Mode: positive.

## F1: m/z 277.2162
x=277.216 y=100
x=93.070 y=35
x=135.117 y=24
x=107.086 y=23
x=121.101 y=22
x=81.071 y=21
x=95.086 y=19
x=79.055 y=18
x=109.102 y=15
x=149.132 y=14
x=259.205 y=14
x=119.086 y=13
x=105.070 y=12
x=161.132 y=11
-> The ion is C18H29O2+. Eluted at 355 s.
Peak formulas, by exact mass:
- 277.216: C18H29O2+ precursor
- 161.132: C12H17+
- 149.132: C11H17+
- 119.086: C9H11+
- 109.102: C8H13+
- 107.086: C8H11+
- 105.070: C8H9+
- 95.086: C7H11+
- 93.070: C7H9+
- 81.071: C6H9+
- 79.055: C6H7+

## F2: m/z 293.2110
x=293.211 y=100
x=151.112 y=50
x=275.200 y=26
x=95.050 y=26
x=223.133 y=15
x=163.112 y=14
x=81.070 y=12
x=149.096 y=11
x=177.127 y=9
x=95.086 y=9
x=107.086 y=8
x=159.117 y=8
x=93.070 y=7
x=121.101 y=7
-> The ion is C18H29O3+. Eluted at 317 s.
Peak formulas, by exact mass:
- 293.211: C18H29O3+ precursor
- 223.133: C13H19O3+ loss of C5H10
- 177.127: C12H17O+
- 163.112: C11H15O+
- 159.117: C12H15+
- 151.112: C10H15O+
- 149.096: C10H13O+
- 107.086: C8H11+
- 95.086: C7H11+
- 95.050: C6H7O+
- 93.070: C7H9+
- 81.070: C6H9+

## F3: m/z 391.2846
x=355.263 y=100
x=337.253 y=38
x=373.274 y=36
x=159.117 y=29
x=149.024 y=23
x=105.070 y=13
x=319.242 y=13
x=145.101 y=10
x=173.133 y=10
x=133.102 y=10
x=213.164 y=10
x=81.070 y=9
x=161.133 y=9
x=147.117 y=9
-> The ion is C24H39O4+. Eluted at 325 s.
Peak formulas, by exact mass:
- 373.274: C24H37O3+ loss of H2O
- 355.263: C24H35O2+ loss of 2 H2O
- 337.253: C24H33O+ loss of 3 H2O
- 319.242: C24H31+ loss of H8O4
- 213.164: C16H21+
- 173.133: C13H17+
- 161.133: C12H17+
- 159.117: C12H15+
- 149.024: C8H5O3+
- 145.101: C11H13+
- 105.070: C8H9+
- 81.070: C6H9+

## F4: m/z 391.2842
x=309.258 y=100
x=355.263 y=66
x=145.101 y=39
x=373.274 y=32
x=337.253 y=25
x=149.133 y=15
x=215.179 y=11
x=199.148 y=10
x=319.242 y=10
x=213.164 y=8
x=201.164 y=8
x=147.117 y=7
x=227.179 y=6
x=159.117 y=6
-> C24H38O4, seen as [M+H]+. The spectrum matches 12-Ketolithocholic acid, CC(CCC(=O)O)C1CCC2C3CCC4CC(O)CCC4(C)C3CC(=O)C12C (MSI level 2). Belongs to Lipids and lipid-like molecules / Steroids and steroid derivatives. Eluted at 330 s.
Peak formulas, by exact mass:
- 373.274: C24H37O3+ loss of H2O
- 355.263: C24H35O2+ loss of 2 H2O
- 337.253: C24H33O+ loss of 3 H2O
- 319.242: C24H31+ loss of H8O4
- 309.258: C23H33+ loss of CH6O4
- 227.179: C17H23+
- 215.179: C16H23+
- 213.164: C16H21+
- 201.164: C15H21+
- 199.148: C15H19+
- 159.117: C12H15+
- 149.133: C11H17+
- 145.101: C11H13+

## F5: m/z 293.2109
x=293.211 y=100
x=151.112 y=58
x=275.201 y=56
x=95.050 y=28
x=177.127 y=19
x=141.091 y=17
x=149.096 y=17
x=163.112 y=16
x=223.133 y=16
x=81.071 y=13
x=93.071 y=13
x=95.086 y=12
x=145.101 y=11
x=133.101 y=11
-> The ion is C18H29O3+. Eluted at 367 s.
Peak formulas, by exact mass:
- 293.211: C18H29O3+ precursor
- 275.201: C18H27O2+ loss of H2O
- 223.133: C13H19O3+ loss of C5H10
- 177.127: C12H17O+
- 163.112: C11H15O+
- 151.112: C10H15O+
- 149.096: C10H13O+
- 145.101: C11H13+
- 141.091: C8H13O2+
- 95.086: C7H11+
- 95.050: C6H7O+
- 93.071: C7H9+
- 81.071: C6H9+

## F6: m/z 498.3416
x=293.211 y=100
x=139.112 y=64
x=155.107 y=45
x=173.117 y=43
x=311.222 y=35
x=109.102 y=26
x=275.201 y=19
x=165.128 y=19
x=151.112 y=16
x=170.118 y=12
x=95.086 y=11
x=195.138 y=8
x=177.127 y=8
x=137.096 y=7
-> Tentative composition C27H48NO7+. Eluted at 316 s.
Peak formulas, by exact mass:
- 311.222: C18H31O4+
- 293.211: C18H29O3+
- 275.201: C18H27O2+
- 195.138: C12H19O2+
- 177.127: C12H17O+
- 173.117: C9H17O3+
- 170.118: C9H16NO2+
- 165.128: C11H17O+
- 155.107: C9H15O2+
- 151.112: C10H15O+
- 139.112: C9H15O+
- 137.096: C9H13O+
- 109.102: C8H13+
- 95.086: C7H11+

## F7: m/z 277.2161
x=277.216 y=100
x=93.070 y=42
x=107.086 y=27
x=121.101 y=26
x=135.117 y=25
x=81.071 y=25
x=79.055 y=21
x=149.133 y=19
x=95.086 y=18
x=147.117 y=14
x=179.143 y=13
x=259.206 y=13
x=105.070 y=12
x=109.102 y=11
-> The ion is C18H29O2+. May be an in-source fragment. Eluted at 380 s.
Peak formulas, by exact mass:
- 277.216: C18H29O2+ precursor
- 259.206: C18H27O+ loss of H2O
- 179.143: C12H19O+ loss of C6H10O
- 149.133: C11H17+
- 109.102: C8H13+
- 107.086: C8H11+
- 105.070: C8H9+
- 95.086: C7H11+
- 93.070: C7H9+
- 81.071: C6H9+
- 79.055: C6H7+

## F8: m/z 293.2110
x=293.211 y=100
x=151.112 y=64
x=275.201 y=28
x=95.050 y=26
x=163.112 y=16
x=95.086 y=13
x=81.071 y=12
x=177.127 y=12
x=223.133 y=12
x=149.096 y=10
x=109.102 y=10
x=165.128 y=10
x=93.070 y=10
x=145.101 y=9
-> The ion is C18H29O3+. Eluted at 372 s.
Peak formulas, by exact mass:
- 293.211: C18H29O3+ precursor
- 275.201: C18H27O2+ loss of H2O
- 223.133: C13H19O3+ loss of C5H10
- 165.128: C11H17O+
- 163.112: C11H15O+
- 151.112: C10H15O+
- 149.096: C10H13O+
- 145.101: C11H13+
- 109.102: C8H13+
- 95.086: C7H11+
- 95.050: C6H7O+
- 93.070: C7H9+
- 81.071: C6H9+

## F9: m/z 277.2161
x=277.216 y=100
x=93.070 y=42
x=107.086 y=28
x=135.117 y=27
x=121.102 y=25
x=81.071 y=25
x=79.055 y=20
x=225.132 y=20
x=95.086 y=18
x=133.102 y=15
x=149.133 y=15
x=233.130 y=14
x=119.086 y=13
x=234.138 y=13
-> The ion is C18H29O2+. Eluted at 349 s.
Peak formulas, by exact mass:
- 277.216: C18H29O2+ precursor
- 149.133: C11H17+
- 119.086: C9H11+
- 107.086: C8H11+
- 95.086: C7H11+
- 93.070: C7H9+
- 81.071: C6H9+
- 79.055: C6H7+

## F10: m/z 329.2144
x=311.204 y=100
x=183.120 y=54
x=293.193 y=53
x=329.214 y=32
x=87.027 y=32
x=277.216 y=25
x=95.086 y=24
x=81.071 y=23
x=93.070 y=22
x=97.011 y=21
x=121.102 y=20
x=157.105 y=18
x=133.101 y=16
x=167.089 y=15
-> The ion is C18H33O3S+. Eluted at 336 s.
Peak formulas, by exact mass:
- 329.214: C18H33O3S+ precursor
- 311.204: C18H31O2S+ loss of H2O
- 183.120: C11H19S+
- 167.089: C10H15S+
- 157.105: C9H17S+
- 97.011: C5H5S+
- 95.086: C7H11+
- 93.070: C7H9+
- 87.027: C4H7S+
- 81.071: C6H9+

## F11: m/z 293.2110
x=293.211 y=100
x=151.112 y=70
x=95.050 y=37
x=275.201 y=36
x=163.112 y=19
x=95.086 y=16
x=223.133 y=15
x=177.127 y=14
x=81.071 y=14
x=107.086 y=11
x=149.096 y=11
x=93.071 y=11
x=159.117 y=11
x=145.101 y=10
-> The ion is C18H29O3+. Eluted at 328 s.
Peak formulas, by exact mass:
- 293.211: C18H29O3+ precursor
- 275.201: C18H27O2+ loss of H2O
- 223.133: C13H19O3+ loss of C5H10
- 177.127: C12H17O+
- 163.112: C11H15O+
- 159.117: C12H15+
- 151.112: C10H15O+
- 149.096: C10H13O+
- 145.101: C11H13+
- 107.086: C8H11+
- 95.086: C7H11+
- 95.050: C6H7O+
- 93.071: C7H9+
- 81.071: C6H9+

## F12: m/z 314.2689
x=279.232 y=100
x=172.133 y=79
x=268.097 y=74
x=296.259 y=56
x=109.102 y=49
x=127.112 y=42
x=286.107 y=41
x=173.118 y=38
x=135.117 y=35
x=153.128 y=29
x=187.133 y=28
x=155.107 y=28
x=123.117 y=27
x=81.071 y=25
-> The ion is C18H36NO3+. Class: Fatty Acyls. Eluted at 327 s.
Peak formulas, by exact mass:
- 296.259: C18H34NO2+ loss of H2O
- 279.232: C18H31O2+ loss of H2O + NH3
- 187.133: C10H19O3+
- 173.118: C9H17O3+
- 172.133: C9H18NO2+
- 155.107: C9H15O2+
- 153.128: C10H17O+
- 127.112: C8H15O+
- 123.117: C9H15+
- 109.102: C8H13+
- 81.071: C6H9+

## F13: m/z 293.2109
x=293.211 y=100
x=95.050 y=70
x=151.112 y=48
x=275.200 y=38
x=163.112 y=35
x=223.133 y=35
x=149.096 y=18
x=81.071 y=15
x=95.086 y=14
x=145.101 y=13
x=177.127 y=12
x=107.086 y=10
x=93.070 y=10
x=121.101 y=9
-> The ion is C18H29O3+. Eluted at 356 s.
Peak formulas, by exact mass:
- 293.211: C18H29O3+ precursor
- 275.200: C18H27O2+ loss of H2O
- 223.133: C13H19O3+ loss of C5H10
- 177.127: C12H17O+
- 163.112: C11H15O+
- 151.112: C10H15O+
- 149.096: C10H13O+
- 145.101: C11H13+
- 107.086: C8H11+
- 95.086: C7H11+
- 95.050: C6H7O+
- 93.070: C7H9+
- 81.071: C6H9+

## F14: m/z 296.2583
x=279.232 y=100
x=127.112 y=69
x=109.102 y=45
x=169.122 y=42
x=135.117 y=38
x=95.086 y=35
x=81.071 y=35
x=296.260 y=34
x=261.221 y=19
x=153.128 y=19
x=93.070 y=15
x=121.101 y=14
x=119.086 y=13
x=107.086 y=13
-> The ion is C18H34NO2+. Eluted at 363 s.
Peak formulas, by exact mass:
- 296.260: C18H34NO2+ precursor
- 279.232: C18H31O2+ loss of NH3
- 261.221: C18H29O+ loss of H2O + NH3
- 169.122: C10H17O2+
- 153.128: C10H17O+
- 127.112: C8H15O+
- 119.086: C9H11+
- 109.102: C8H13+
- 107.086: C8H11+
- 95.086: C7H11+
- 93.070: C7H9+
- 81.071: C6H9+

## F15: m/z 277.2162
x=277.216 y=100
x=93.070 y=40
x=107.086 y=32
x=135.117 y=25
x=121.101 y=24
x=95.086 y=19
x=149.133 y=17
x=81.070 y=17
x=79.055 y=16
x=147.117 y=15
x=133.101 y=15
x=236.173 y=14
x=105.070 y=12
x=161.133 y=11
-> The ion is C18H29O2+. Eluted at 374 s.
Peak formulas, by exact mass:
- 277.216: C18H29O2+ precursor
- 161.133: C12H17+
- 149.133: C11H17+
- 107.086: C8H11+
- 105.070: C8H9+
- 95.086: C7H11+
- 93.070: C7H9+
- 81.070: C6H9+
- 79.055: C6H7+

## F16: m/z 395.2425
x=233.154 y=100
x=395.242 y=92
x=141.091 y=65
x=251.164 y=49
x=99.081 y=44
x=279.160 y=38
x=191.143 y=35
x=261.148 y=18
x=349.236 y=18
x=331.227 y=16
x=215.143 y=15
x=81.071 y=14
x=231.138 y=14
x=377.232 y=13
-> The ion is C22H35O6+. Eluted at 353 s.
Peak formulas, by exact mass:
- 395.242: C22H35O6+ precursor
- 377.232: C22H33O5+ loss of H2O
- 331.227: C21H31O3+ loss of CH2O2 + H2O
- 279.160: C16H23O4+
- 261.148: C16H21O3+
- 251.164: C15H23O3+
- 233.154: C15H21O2+
- 231.138: C15H19O2+
- 215.143: C15H19O+
- 191.143: C13H19O+
- 141.091: C8H13O2+
- 99.081: C6H11O+
- 81.071: C6H9+
Structure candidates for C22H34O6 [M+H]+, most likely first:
- Sorghumflavin A, CCCCC(=O)C1C(=O)OC2(C)C(=O)C3COC(CCC(C)C)C(O)C3CC12, p=5%
- CC(C)=CCC1(O)C(O)=C(C(=O)CCC(C)C)C(=O)C1(O)C(=O)CCC(C)C (in silico), p=5%
- CCCCCC(=O)C1=C(O)C(O)(CC=C(C)C)C(O)(C(=O)CCC(C)C)C1=O (in silico), p=4%
- none of these, p=86%

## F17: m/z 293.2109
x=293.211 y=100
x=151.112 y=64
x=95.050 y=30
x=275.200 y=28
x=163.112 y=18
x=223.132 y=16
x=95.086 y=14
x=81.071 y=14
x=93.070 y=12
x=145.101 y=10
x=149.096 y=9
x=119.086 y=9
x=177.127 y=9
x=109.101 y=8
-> The ion is C18H29O3+. Eluted at 350 s.
Peak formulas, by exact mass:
- 293.211: C18H29O3+ precursor
- 275.200: C18H27O2+ loss of H2O
- 177.127: C12H17O+
- 163.112: C11H15O+
- 151.112: C10H15O+
- 149.096: C10H13O+
- 145.101: C11H13+
- 119.086: C9H11+
- 109.101: C8H13+
- 95.086: C7H11+
- 95.050: C6H7O+
- 93.070: C7H9+
- 81.071: C6H9+

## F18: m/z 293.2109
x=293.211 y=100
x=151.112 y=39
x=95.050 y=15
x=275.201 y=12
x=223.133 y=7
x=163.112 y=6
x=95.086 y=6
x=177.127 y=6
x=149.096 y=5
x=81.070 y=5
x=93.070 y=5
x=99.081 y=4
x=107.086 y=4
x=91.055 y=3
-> The ion is C18H29O3+. Eluted at 361 s.
Peak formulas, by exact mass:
- 293.211: C18H29O3+ precursor
- 275.201: C18H27O2+ loss of H2O
- 223.133: C13H19O3+ loss of C5H10
- 177.127: C12H17O+
- 163.112: C11H15O+
- 151.112: C10H15O+
- 149.096: C10H13O+
- 107.086: C8H11+
- 99.081: C6H11O+
- 95.086: C7H11+
- 95.050: C6H7O+
- 93.070: C7H9+
- 91.055: C7H7+
- 81.070: C6H9+

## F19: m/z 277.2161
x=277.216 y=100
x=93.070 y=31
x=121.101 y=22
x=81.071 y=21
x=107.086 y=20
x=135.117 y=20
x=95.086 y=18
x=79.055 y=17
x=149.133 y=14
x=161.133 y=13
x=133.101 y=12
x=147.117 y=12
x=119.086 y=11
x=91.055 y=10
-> The ion is C18H29O2+. Eluted at 360 s.
Peak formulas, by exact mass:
- 277.216: C18H29O2+ precursor
- 161.133: C12H17+
- 149.133: C11H17+
- 119.086: C9H11+
- 107.086: C8H11+
- 95.086: C7H11+
- 93.070: C7H9+
- 91.055: C7H7+
- 81.071: C6H9+
- 79.055: C6H7+

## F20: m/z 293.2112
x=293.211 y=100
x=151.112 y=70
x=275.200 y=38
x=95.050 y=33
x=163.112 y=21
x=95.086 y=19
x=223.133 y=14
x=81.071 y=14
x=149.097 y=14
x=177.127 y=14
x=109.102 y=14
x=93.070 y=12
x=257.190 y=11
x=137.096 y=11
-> The ion is C18H29O3+. Eluted at 322 s.
Peak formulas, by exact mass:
- 293.211: C18H29O3+ precursor
- 275.200: C18H27O2+ loss of H2O
- 223.133: C13H19O3+ loss of C5H10
- 177.127: C12H17O+
- 163.112: C11H15O+
- 151.112: C10H15O+
- 149.097: C10H13O+
- 137.096: C9H13O+
- 109.102: C8H13+
- 95.086: C7H11+
- 95.050: C6H7O+
- 93.070: C7H9+
- 81.071: C6H9+

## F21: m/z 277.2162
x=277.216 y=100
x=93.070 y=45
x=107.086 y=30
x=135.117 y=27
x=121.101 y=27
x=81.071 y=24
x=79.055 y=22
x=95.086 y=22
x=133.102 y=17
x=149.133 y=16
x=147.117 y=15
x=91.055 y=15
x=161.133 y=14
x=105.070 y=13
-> The ion is C18H29O2+. Eluted at 323 s.
Peak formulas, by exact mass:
- 277.216: C18H29O2+ precursor
- 161.133: C12H17+
- 149.133: C11H17+
- 107.086: C8H11+
- 105.070: C8H9+
- 95.086: C7H11+
- 93.070: C7H9+
- 91.055: C7H7+
- 81.071: C6H9+
- 79.055: C6H7+

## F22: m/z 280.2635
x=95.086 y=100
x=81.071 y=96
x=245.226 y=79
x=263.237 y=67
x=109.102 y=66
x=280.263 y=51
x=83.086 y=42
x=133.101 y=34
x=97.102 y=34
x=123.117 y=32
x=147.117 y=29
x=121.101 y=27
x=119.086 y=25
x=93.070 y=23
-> The ion is C18H34NO+. Class: Fatty Acyls. Eluted at 354 s.
Peak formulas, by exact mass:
- 280.263: C18H34NO+ precursor
- 263.237: C18H31O+ loss of NH3
- 245.226: C18H29+ loss of H2O + NH3
- 123.117: C9H15+
- 119.086: C9H11+
- 109.102: C8H13+
- 97.102: C7H13+
- 95.086: C7H11+
- 93.070: C7H9+
- 83.086: C6H11+
- 81.071: C6H9+

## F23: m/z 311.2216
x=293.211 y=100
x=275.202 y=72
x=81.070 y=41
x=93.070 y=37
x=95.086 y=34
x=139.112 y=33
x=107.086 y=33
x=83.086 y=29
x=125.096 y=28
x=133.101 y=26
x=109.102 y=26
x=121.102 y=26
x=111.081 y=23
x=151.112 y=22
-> The ion is C18H31O4+. Eluted at 324 s.
Peak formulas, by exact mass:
- 293.211: C18H29O3+ loss of H2O
- 275.202: C18H27O2+ loss of 2 H2O
- 151.112: C10H15O+
- 139.112: C9H15O+
- 125.096: C8H13O+
- 111.081: C7H11O+
- 109.102: C8H13+
- 107.086: C8H11+
- 95.086: C7H11+
- 93.070: C7H9+
- 83.086: C6H11+
- 81.070: C6H9+

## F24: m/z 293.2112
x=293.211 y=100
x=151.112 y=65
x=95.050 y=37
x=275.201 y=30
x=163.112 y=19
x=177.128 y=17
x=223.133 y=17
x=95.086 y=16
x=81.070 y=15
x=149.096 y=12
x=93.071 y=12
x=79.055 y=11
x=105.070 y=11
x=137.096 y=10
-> The ion is C18H29O3+. Eluted at 339 s.
Peak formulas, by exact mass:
- 293.211: C18H29O3+ precursor
- 275.201: C18H27O2+ loss of H2O
- 223.133: C13H19O3+ loss of C5H10
- 177.128: C12H17O+
- 163.112: C11H15O+
- 151.112: C10H15O+
- 149.096: C10H13O+
- 137.096: C9H13O+
- 105.070: C8H9+
- 95.086: C7H11+
- 95.050: C6H7O+
- 93.071: C7H9+
- 81.070: C6H9+
- 79.055: C6H7+

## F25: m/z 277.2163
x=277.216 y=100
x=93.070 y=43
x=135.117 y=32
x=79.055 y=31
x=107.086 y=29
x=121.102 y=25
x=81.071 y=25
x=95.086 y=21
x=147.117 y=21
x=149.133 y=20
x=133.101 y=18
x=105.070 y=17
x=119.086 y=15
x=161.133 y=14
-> The ion is C18H29O2+. Eluted at 337 s.
Peak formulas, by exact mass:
- 277.216: C18H29O2+ precursor
- 161.133: C12H17+
- 149.133: C11H17+
- 119.086: C9H11+
- 107.086: C8H11+
- 105.070: C8H9+
- 95.086: C7H11+
- 93.070: C7H9+
- 81.071: C6H9+
- 79.055: C6H7+

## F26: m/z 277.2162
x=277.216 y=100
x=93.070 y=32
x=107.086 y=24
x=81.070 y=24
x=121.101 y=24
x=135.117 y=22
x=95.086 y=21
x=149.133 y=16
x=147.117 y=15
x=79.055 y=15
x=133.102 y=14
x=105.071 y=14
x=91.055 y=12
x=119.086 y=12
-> The ion is C18H29O2+. May be an in-source fragment. Eluted at 366 s.
Peak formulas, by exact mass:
- 277.216: C18H29O2+ precursor
- 149.133: C11H17+
- 119.086: C9H11+
- 107.086: C8H11+
- 105.071: C8H9+
- 95.086: C7H11+
- 93.070: C7H9+
- 91.055: C7H7+
- 81.070: C6H9+
- 79.055: C6H7+

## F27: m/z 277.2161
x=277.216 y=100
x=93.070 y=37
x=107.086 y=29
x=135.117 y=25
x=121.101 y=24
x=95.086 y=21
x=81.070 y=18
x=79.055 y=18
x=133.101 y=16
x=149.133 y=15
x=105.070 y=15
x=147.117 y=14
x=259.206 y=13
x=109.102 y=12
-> The ion is C18H29O2+. Eluted at 332 s.
Peak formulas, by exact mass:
- 277.216: C18H29O2+ precursor
- 259.206: C18H27O+ loss of H2O
- 149.133: C11H17+
- 109.102: C8H13+
- 107.086: C8H11+
- 105.070: C8H9+
- 95.086: C7H11+
- 93.070: C7H9+
- 81.070: C6H9+
- 79.055: C6H7+

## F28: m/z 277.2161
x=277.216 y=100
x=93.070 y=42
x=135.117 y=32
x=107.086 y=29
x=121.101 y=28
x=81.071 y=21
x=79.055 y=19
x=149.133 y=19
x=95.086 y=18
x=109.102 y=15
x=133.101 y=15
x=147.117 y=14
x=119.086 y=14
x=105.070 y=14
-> The ion is C18H29O2+. Eluted at 312 s.
Peak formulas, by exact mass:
- 277.216: C18H29O2+ precursor
- 149.133: C11H17+
- 119.086: C9H11+
- 109.102: C8H13+
- 107.086: C8H11+
- 105.070: C8H9+
- 95.086: C7H11+
- 93.070: C7H9+
- 81.071: C6H9+
- 79.055: C6H7+

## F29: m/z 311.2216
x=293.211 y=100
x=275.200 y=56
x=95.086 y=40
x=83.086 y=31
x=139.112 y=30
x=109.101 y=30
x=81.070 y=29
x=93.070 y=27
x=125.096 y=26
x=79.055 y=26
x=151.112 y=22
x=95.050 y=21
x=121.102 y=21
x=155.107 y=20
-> The ion is C18H31O4+. Class: Fatty Acyls. Eluted at 311 s.
Peak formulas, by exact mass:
- 293.211: C18H29O3+ loss of H2O
- 275.200: C18H27O2+ loss of 2 H2O
- 155.107: C9H15O2+
- 151.112: C10H15O+
- 139.112: C9H15O+
- 125.096: C8H13O+
- 109.101: C8H13+
- 95.086: C7H11+
- 95.050: C6H7O+
- 93.070: C7H9+
- 83.086: C6H11+
- 81.070: C6H9+
- 79.055: C6H7+

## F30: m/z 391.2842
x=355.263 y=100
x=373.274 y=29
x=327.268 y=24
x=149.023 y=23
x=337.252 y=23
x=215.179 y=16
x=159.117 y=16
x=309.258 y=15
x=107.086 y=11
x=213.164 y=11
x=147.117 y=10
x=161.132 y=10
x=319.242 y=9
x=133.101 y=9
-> The ion is C24H39O4+. Class: Steroids and steroid derivatives. Eluted at 315 s.
Peak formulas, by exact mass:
- 373.274: C24H37O3+ loss of H2O
- 355.263: C24H35O2+ loss of 2 H2O
- 337.252: C24H33O+ loss of 3 H2O
- 327.268: C23H35O+ loss of CH2O2 + H2O
- 319.242: C24H31+ loss of H8O4
- 309.258: C23H33+ loss of CH6O4
- 215.179: C16H23+
- 213.164: C16H21+
- 161.132: C12H17+
- 159.117: C12H15+
- 149.023: C8H5O3+
- 107.086: C8H11+
Structure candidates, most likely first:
- 3alpha,12beta-Dihydroxy-5beta-chol-9(11)-en-24-oic Acid, CC(CCC(=O)O)C1CCC2C3CCC4CC(O)CCC4(C)C3=CC(O)C12C as [M+H]+, p=8%
- 3alpha,7beta-Dihydroxy-5beta-chol-22-en-24-oic Acid, CC(C=CC(=O)O)C1CCC2C3C(O)CC4CC(O)CCC4(C)C3CCC12C as [M+H]+, p=7%
- 3beta-Hydroxy-11-oxo-5beta-cholan-24-oic Acid, CC(CCC(=O)O)C1CCC2C3CCC4CC(O)CCC4(C)C3C(=O)CC12C as [M+H]+, p=4%
- 3alpha,11beta,12beta-Trihydroxy-5beta-cholan-24-oic Acid, CC(CCC(=O)O)C1CCC2C3CCC4CC(O)CCC4(C)C3C(O)C(O)C12C as [M+H-H2O]+, p=4%
- Bitocholate, CC(CC(O)C(=O)O)C1CCC2C3CCC4CC(O)CCC4(C)C3CC(O)C12C as [M+H-H2O]+, p=3%
- none of these, p=74%

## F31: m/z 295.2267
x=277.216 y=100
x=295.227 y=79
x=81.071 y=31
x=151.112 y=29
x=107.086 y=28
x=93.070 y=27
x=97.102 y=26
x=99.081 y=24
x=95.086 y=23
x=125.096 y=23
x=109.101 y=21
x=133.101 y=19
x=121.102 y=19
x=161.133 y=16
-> The ion is C18H31O3+. Class: Fatty Acyls. Eluted at 316 s.
Peak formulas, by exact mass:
- 295.227: C18H31O3+ precursor
- 277.216: C18H29O2+ loss of H2O
- 161.133: C12H17+
- 151.112: C10H15O+
- 125.096: C8H13O+
- 109.101: C8H13+
- 107.086: C8H11+
- 99.081: C6H11O+
- 97.102: C7H13+
- 95.086: C7H11+
- 93.070: C7H9+
- 81.071: C6H9+

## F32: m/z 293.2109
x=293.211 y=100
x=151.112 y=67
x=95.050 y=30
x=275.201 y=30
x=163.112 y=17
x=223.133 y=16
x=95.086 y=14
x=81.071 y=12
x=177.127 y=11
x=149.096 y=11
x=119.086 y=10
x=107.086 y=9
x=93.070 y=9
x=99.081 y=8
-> The ion is C18H29O3+. Eluted at 333 s.
Peak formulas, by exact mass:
- 293.211: C18H29O3+ precursor
- 275.201: C18H27O2+ loss of H2O
- 223.133: C13H19O3+ loss of C5H10
- 177.127: C12H17O+
- 163.112: C11H15O+
- 151.112: C10H15O+
- 149.096: C10H13O+
- 119.086: C9H11+
- 107.086: C8H11+
- 99.081: C6H11O+
- 95.086: C7H11+
- 95.050: C6H7O+
- 93.070: C7H9+
- 81.071: C6H9+

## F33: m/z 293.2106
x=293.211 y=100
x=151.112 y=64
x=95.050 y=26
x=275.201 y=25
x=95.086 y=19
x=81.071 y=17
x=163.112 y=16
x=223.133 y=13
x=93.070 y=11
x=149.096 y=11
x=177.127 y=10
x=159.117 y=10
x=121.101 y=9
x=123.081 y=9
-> The ion is C18H29O3+. Eluted at 377 s.
Peak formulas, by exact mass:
- 293.211: C18H29O3+ precursor
- 275.201: C18H27O2+ loss of H2O
- 223.133: C13H19O3+ loss of C5H10
- 177.127: C12H17O+
- 163.112: C11H15O+
- 159.117: C12H15+
- 151.112: C10H15O+
- 149.096: C10H13O+
- 123.081: C8H11O+
- 95.086: C7H11+
- 95.050: C6H7O+
- 93.070: C7H9+
- 81.071: C6H9+

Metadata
Source: Mus musculus
Mass spectrometer: Q Exactive
Study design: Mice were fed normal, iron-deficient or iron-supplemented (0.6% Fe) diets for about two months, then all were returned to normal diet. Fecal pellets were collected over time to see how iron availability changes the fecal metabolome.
Health: healthy
Method: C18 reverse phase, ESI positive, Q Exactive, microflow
Time: day 61
Extract: methanol-water (4:1)
Treatment: iron-supplemented diet (0.6% Fe)
Material: feces
Data set: 09182020 Mouse diet study microflow
